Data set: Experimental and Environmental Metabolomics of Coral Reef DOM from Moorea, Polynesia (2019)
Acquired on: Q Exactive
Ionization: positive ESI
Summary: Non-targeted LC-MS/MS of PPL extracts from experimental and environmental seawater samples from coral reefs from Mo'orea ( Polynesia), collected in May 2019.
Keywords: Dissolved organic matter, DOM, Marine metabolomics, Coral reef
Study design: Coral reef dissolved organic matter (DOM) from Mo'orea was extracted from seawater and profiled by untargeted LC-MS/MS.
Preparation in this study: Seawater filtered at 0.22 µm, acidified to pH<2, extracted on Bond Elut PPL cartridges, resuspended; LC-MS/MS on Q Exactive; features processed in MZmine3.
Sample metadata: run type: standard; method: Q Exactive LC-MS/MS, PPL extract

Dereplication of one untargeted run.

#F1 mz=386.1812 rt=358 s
[145.101,216] <C11H13+>
[173.096,228] <C12H13O+>
[185.096,187] <C13H13O+>
[189.091,203] <C12H13O2+ (loss of C6H15NO6)>
[203.107,273] <C13H15O2+ (loss of C5H13NO6)>
[213.092,235]
[217.087,202]
[217.122,257] <C14H17O2+ (loss of C4H11NO6)>
[219.102,238] <C13H15O3+ (loss of C5H13NO5)>
[227.107,245] <C15H15O2+ (loss of C3H13NO6)>
[229.123,176] <C15H17O2+ (loss of C3H11NO6)>
[231.102,355]
[231.138,183] <C15H19O2+ (loss of C3H9NO6)>
[245.118,442] <C15H17O3+ (loss of C3H11NO5)>
[249.113,195] <C14H17O4+ (loss of C4H11NO4)>
[259.097,295] <C15H15O4+ (loss of C3H13NO4)>
[259.133,250] <C16H19O3+ (loss of C2H9NO5)>
[263.128,258] <C15H19O4+ (loss of C3H9NO4)>
[273.113,489] <C16H17O4+ (loss of C2H11NO4)>
[273.148,198] <C17H21O3+ (loss of CH7NO5)>
[277.107,223] <C15H17O5+ (loss of C3H11NO3)>
[277.143,217] <C16H21O4+ (loss of C2H7NO4)>
[287.128,218] <C17H19O4+ (loss of CH9NO4)>
[291.123,637] <C16H19O5+ (loss of C2H9NO3)>
[301.107,242] <C17H17O5+ (loss of CH11NO3)>
[305.139,538] <C17H21O5+ (loss of CH7NO3)>
[309.134,242] <C16H21O6+ (loss of C2H7NO2)>
[319.118,522] <C17H19O6+ (loss of CH9NO2)>
[319.154,186]
[323.150,398] <C17H23O6+ (loss of CH5NO2)>
[333.133,495] <C18H21O6+ (loss of 2 H2O + NH3)>
[333.170,322]
[337.129,447] <C17H21O7+ (loss of CH7NO)>
[351.144,999] <C18H23O7+ (loss of H2O + NH3)>
[351.182,270]
[369.155,489] <C18H25O8+ (loss of NH3)>
-> C18H28NO8+; most likely C18H24O8 as [M+NH4]+. No structure assigned. (p = 0.98)

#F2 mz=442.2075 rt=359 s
[215.107,275] <C14H15O2+>
[227.107,355] <C15H15O2+>
[241.123,392] <C16H17O2+>
[243.102,311] <C15H15O3+ (loss of C6H17NO6)>
[245.118,283] <C15H17O3+ (loss of C6H15NO6)>
[255.102,300]
[259.097,284]
[269.118,441]
[273.112,348]
[283.133,410] <C18H19O3+ (loss of C3H13NO6)>
[287.128,457]
[297.113,295] <C18H17O4+ (loss of C3H15NO5)>
[301.107,370]
[301.144,422] <C18H21O4+ (loss of C3H11NO5)>
[311.128,398] <C19H19O4+ (loss of C2H13NO5)>
[315.123,442] <C18H19O5+ (loss of C3H13NO4)>
[315.160,312] <C19H23O4+ (loss of C2H9NO5)>
[329.102,316] <C18H17O6+ (loss of C3H15NO3)>
[329.139,713] <C19H21O5+ (loss of C2H11NO4)>
[333.134,361] <C18H21O6+ (loss of C3H11NO3)>
[343.155,412] <C20H23O5+ (loss of CH9NO4)>
[347.112,441] <C18H19O7+ (loss of C3H13NO2)>
[347.150,614] <C19H23O6+ (loss of C2H9NO3)>
[357.134,503] <C20H21O6+ (loss of CH11NO3)>
[361.128,305] <C19H21O7+ (loss of C2H11NO2)>
[361.165,581] <C20H25O6+ (loss of CH7NO3)>
[375.106,318]
[375.145,663] <C20H23O7+ (loss of CH9NO2)>
[379.138,294] <C19H23O8+ (loss of C2H9NO)>
[379.176,328] <C20H27O7+ (loss of CH5NO2)>
[389.160,671] <C21H25O7+ (loss of 2 H2O + NH3)>
[393.117,305]
[393.156,482]
[407.132,445]
[407.171,999] <C21H27O8+ (loss of H2O + NH3)>
[425.190,340]
-> C21H32NO9+; most likely C21H28O9 as [M+NH4]+. No structure assigned. (p = 0.97)

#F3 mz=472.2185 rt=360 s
[95.049,235] <C6H7O+>
[105.070,228] <C8H9+>
[109.065,295] <C7H9O+>
[111.044,237] <C6H7O2+>
[119.086,225] <C9H11+>
[124.076,258]
[156.102,784] <C8H14NO2+>
[215.107,231] <C14H15O2+>
[257.117,237] <C16H17O3+>
[271.133,211]
[285.113,240]
[299.128,304]
[313.144,294] <C19H21O4+ (loss of C3H13NO6)>
[317.102,210]
[317.139,254]
[327.123,283] <C19H19O5+ (loss of C3H15NO5)>
[331.118,263]
[331.155,220] <C19H23O5+ (loss of C3H11NO5)>
[341.139,306] <C20H21O5+ (loss of C2H13NO5)>
[345.134,308] <C19H21O6+ (loss of C3H13NO4)>
[348.254,999]
[359.112,257] <C19H19O7+ (loss of C3H15NO3)>
[359.150,424] <C20H23O6+ (loss of C2H11NO4)>
[363.145,250] <C19H23O7+ (loss of C3H11NO3)>
[377.123,298] <C19H21O8+ (loss of C3H13NO2)>
[377.160,327] <C20H25O7+ (loss of C2H9NO3)>
[387.145,342] <C21H23O7+ (loss of CH11NO3)>
[391.138,250] <C20H23O8+ (loss of C2H11NO2)>
[391.176,272] <C21H27O7+ (loss of CH7NO3)>
[405.116,228]
[405.156,372] <C21H25O8+ (loss of CH9NO2)>
[419.171,378] <C22H27O8+ (loss of 2 H2O + NH3)>
[423.175,232]
[437.140,287]
[437.191,409]
[454.251,657]
-> Composition C22H34NO10+; not identified further. (p = 0.96)

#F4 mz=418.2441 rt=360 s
[83.049,91] <C5H7O+>
[101.060,249] <C5H9O2+>
[109.065,72] <C7H9O+>
[111.044,521] <C6H7O2+>
[129.055,551] <C6H9O3+>
[147.065,287] <C6H11O4+>
[155.070,56] <C8H11O3+>
[167.071,62] <C9H11O3+>
[183.102,287] <C10H15O3+>
[189.091,57] <C12H13O2+>
[201.112,999] <C10H17O4+>
[217.087,65] <C13H13O3+>
[231.102,62]
[245.118,63]
[259.097,55]
[263.092,65]
[273.112,69]
[277.107,71]
[287.128,62] <C17H19O4+ (loss of C3H17NO4)>
[291.087,60]
[291.123,75]
[305.102,72]
[305.139,83] <C17H21O5+ (loss of C3H15NO3)>
[319.118,58]
[323.113,94]
[323.149,75] <C17H23O6+ (loss of C3H13NO2)>
[329.160,104] <C16H25O7+ (loss of C4H11NO)>
[333.133,74]
[337.128,67]
[351.107,79]
[351.144,93]
[365.160,72]
[369.118,60]
[383.133,70]
[383.170,79]
[401.219,235] <C20H33O8+ (loss of NH3)>
-> Composition C20H36NO8+; not identified further. (p = 1.00)

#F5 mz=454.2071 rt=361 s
[109.065,260] <C7H9O+>
[145.101,240] <C11H13+>
[211.112,232] <C15H15O+>
[225.129,225]
[227.108,234] <C15H15O2+>
[239.108,239] <C16H15O2+>
[241.124,230]
[243.102,227] <C15H15O3+>
[253.123,299]
[267.138,268]
[271.133,233] <C17H19O3+ (loss of C5H13NO6)>
[281.117,291]
[285.112,286]
[295.134,310] <C19H19O3+ (loss of C3H13NO6)>
[299.128,321]
[313.144,410] <C19H21O4+ (loss of C3H11NO5)>
[323.128,224] <C20H19O4+ (loss of C2H13NO5)>
[327.123,281] <C19H19O5+ (loss of C3H13NO4)>
[327.160,280] <C20H23O4+ (loss of C2H9NO5)>
[331.155,231] <C19H23O5+ (loss of C3H9NO4)>
[341.139,567] <C20H21O5+ (loss of C2H11NO4)>
[345.136,252]
[355.155,312] <C21H23O5+ (loss of CH9NO4)>
[359.112,308] <C19H19O7+ (loss of C3H13NO2)>
[359.150,515] <C20H23O6+ (loss of C2H9NO3)>
[369.134,330] <C21H21O6+ (loss of CH11NO3)>
[373.165,532] <C21H25O6+ (loss of CH7NO3)>
[377.163,301]
[387.147,486]
[391.138,219]
[391.180,430]
[401.158,634]
[405.159,406]
[419.129,255]
[419.171,999] <C22H27O8+ (loss of H2O + NH3)>
[437.188,571]
-> C22H32NO9+; most likely C22H28O9 as [M+NH4]+. No structure assigned. (p = 0.98)

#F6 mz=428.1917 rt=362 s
[213.092,273] <C14H13O2+>
[215.107,269] <C14H15O2+>
[227.108,336] <C15H15O2+>
[229.123,262] <C15H17O2+ (loss of C5H13NO7)>
[231.102,304] <C14H15O3+ (loss of C6H15NO6)>
[241.123,305]
[245.117,329] <C15H17O3+ (loss of C5H13NO6)>
[255.102,365]
[255.138,246] <C17H19O2+ (loss of C3H11NO7)>
[259.133,294] <C16H19O3+ (loss of C4H11NO6)>
[269.118,390] <C17H17O3+ (loss of C3H13NO6)>
[273.113,441]
[287.128,586] <C17H19O4+ (loss of C3H11NO5)>
[291.123,261] <C16H19O5+ (loss of C4H11NO4)>
[297.113,291] <C18H17O4+ (loss of C2H13NO5)>
[301.107,377] <C17H17O5+ (loss of C3H13NO4)>
[301.144,364] <C18H21O4+ (loss of C2H9NO5)>
[305.139,329] <C17H21O5+ (loss of C3H9NO4)>
[315.123,633] <C18H19O5+ (loss of C2H11NO4)>
[315.160,275] <C19H23O4+ (loss of CH7NO5)>
[319.118,330] <C17H19O6+ (loss of C3H11NO3)>
[319.155,263] <C18H23O5+ (loss of C2H7NO4)>
[329.139,327] <C19H21O5+ (loss of CH9NO4)>
[333.134,780] <C18H21O6+ (loss of C2H9NO3)>
[343.118,386] <C19H19O6+ (loss of CH11NO3)>
[347.149,551] <C19H23O6+ (loss of CH7NO3)>
[348.254,959]
[351.144,373] <C18H23O7+ (loss of C2H7NO2)>
[361.128,662] <C19H21O7+ (loss of CH9NO2)>
[365.160,498] <C19H25O7+ (loss of CH5NO2)>
[375.144,574] <C20H23O7+ (loss of 2 H2O + NH3)>
[375.182,320]
[379.139,583] <C19H23O8+ (loss of CH7NO)>
[393.155,999] <C20H25O8+ (loss of H2O + NH3)>
[393.194,351]
[411.166,505] <C20H27O9+ (loss of NH3)>
-> C20H30NO9+; most likely C20H26O9 as [M+NH4]+. No structure assigned. (p = 0.97)

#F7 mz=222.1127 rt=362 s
[105.070,841] <C8H9+ (loss of C4H7NO3)>
[122.096,73] <C8H12N+ (loss of C4H4O3)>
[130.065,36]
[145.065,27]
[148.076,999] <C9H10NO+ (loss of C3H6O2)>
[190.086,31]
[208.097,109] <C11H14NO3+ (loss of CH2)>
[222.113,265] <precursor>
-> Composition C12H16NO3+; not identified further. Likely class: Fatty Acyls. (p = 1.00)

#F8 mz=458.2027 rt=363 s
[95.049,282] <C6H7O+>
[109.065,345] <C7H9O+>
[173.096,277] <C12H13O+>
[201.091,317] <C13H13O2+>
[215.107,318] <C14H15O2+>
[229.087,289] <C14H13O3+>
[229.123,379] <C15H17O2+>
[243.102,347] <C15H15O3+>
[257.118,442]
[271.097,348]
[271.133,320]
[275.128,298] <C16H19O4+ (loss of C5H13NO6)>
[285.112,522]
[289.108,280]
[299.129,478] <C18H19O4+ (loss of C3H13NO6)>
[303.123,422]
[313.107,406] <C18H17O5+ (loss of C3H15NO5)>
[313.144,286] <C19H21O4+ (loss of C2H11NO6)>
[317.139,550] <C18H21O5+ (loss of C3H11NO5)>
[327.123,383] <C19H19O5+ (loss of C2H13NO5)>
[331.118,508] <C18H19O6+ (loss of C3H13NO4)>
[331.155,305] <C19H23O5+ (loss of C2H9NO5)>
[345.134,775] <C19H21O6+ (loss of C2H11NO4)>
[345.171,310] <C20H25O5+ (loss of CH7NO5)>
[349.129,376] <C18H21O7+ (loss of C3H11NO3)>
[359.113,278] <C19H19O7+ (loss of C2H13NO3)>
[359.150,330] <C20H23O6+ (loss of CH9NO4)>
[363.145,756] <C19H23O7+ (loss of C2H9NO3)>
[373.129,548] <C20H21O7+ (loss of CH11NO3)>
[377.160,626] <C20H25O7+ (loss of CH7NO3)>
[391.139,835] <C20H23O8+ (loss of CH9NO2)>
[395.174,395]
[405.150,595]
[409.151,538]
[423.165,999] <C21H27O9+ (loss of H2O + NH3)>
[441.181,320]
-> C21H32NO10+; most likely C21H28O10 as [M+NH4]+. No structure assigned. (p = 0.96)
